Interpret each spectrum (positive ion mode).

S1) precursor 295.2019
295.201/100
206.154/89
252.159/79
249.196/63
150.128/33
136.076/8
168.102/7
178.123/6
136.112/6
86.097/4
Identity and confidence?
Ion formula C16H27N2O3+; adduct and structure open. Estimated probability 0.99. tR 228 s.

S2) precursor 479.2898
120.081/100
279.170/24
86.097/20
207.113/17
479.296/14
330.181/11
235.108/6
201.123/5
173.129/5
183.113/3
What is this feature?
C24H39N4O6+; most likely C24H38N4O6 as [M+H]+. No structure assigned. Likely class: Polypeptides. Estimated probability 0.96. tR 228 s.

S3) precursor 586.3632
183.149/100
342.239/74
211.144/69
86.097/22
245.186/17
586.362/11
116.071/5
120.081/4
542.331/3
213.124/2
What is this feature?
Not annotated. tR 229 s.

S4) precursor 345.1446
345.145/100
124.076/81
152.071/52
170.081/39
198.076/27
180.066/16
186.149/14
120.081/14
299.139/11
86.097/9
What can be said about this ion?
Best ion formula, uncertain: C18H21N2O5+. Likely class: Carboxylic acids and derivatives. Estimated probability 0.86. tR 230 s.

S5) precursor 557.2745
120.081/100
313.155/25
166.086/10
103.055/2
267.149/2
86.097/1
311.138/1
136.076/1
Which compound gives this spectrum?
C32H37N4O5+; most likely C32H36N4O5 as [M+H]+. No structure assigned. Estimated probability 0.91. tR 231 s.
Chance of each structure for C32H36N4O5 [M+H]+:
  O=C(O)C(Cc1ccccc1)NC(=O)C(Cc1ccccc1)NC(=O)C(Cc1ccccc1)NC(=O)C1CCCN1 (in silico) (0.15)
  other (0.85)

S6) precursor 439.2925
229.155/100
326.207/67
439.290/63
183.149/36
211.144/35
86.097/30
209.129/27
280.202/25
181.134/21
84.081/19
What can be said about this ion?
C22H39N4O5+; most likely C22H38N4O5 as [M+H]+. No structure assigned. Likely class: Polypeptides. Estimated probability 0.94. tR 231 s.
Chance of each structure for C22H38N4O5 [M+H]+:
  CC(C)CC(N)C(=O)N1CCCC1C(=O)N1CCCC1C(=O)NC(CC(C)C)C(=O)O (0.12)
  CCC(C)C(NC(=O)C1CCCN1C(=O)C1CCCN1C(=O)C(N)CC(C)C)C(=O)O (in silico) (0.07)
  CCC(C)C(N)C(=O)N1CCCC1C(=O)N1CCCC1C(=O)NC(C(=O)O)C(C)CC (in silico) (0.04)
  other (0.77)

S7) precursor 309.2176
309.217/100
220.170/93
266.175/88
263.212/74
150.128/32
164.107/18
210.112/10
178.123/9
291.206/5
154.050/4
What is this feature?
C17H29N2O3+; most likely C17H28N2O3 as [M+H]+. No structure assigned. Likely class: Carboxylic acids and derivatives. Estimated probability 0.81. tR 232 s.

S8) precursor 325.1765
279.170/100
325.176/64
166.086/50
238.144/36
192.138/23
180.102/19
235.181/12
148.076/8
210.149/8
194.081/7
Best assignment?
C16H25N2O5+; most likely C16H24N2O5 as [M+H]+. No structure assigned. Likely class: Carboxylic acids and derivatives. Estimated probability 0.81. tR 232 s.

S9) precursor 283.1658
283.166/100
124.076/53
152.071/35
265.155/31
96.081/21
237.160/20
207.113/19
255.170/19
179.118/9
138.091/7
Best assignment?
Best ion formula, uncertain: C14H23N2O4+. Estimated probability 0.63. tR 233 s.

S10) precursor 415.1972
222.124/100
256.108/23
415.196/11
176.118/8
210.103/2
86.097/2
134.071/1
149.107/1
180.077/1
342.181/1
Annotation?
C21H27N4O5+; most likely C21H26N4O5 as [M+H]+. No structure assigned. Likely class: Carboxylic acids and derivatives. Estimated probability 0.97. tR 233 s.

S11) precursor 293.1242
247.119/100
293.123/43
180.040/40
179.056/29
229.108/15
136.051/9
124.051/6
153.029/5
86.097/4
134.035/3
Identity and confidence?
C13H17N4O4+; most likely C13H16N4O4 as [M+H]+. No structure assigned. Likely class: Carboxylic acids and derivatives. Estimated probability 0.95. tR 234 s.

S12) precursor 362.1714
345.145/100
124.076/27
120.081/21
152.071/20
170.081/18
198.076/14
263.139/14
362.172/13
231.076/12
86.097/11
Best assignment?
Ion formula C18H24N3O5+; adduct and structure open. Likely class: Carboxylic acids and derivatives. Estimated probability 0.99. tR 235 s.

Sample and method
Sample origin: Alteromonas
Instrument: Q Exactive
Medium: iron-supplemented medium
Genotype: wild type
Extract: PPL SPE, not acidified
Data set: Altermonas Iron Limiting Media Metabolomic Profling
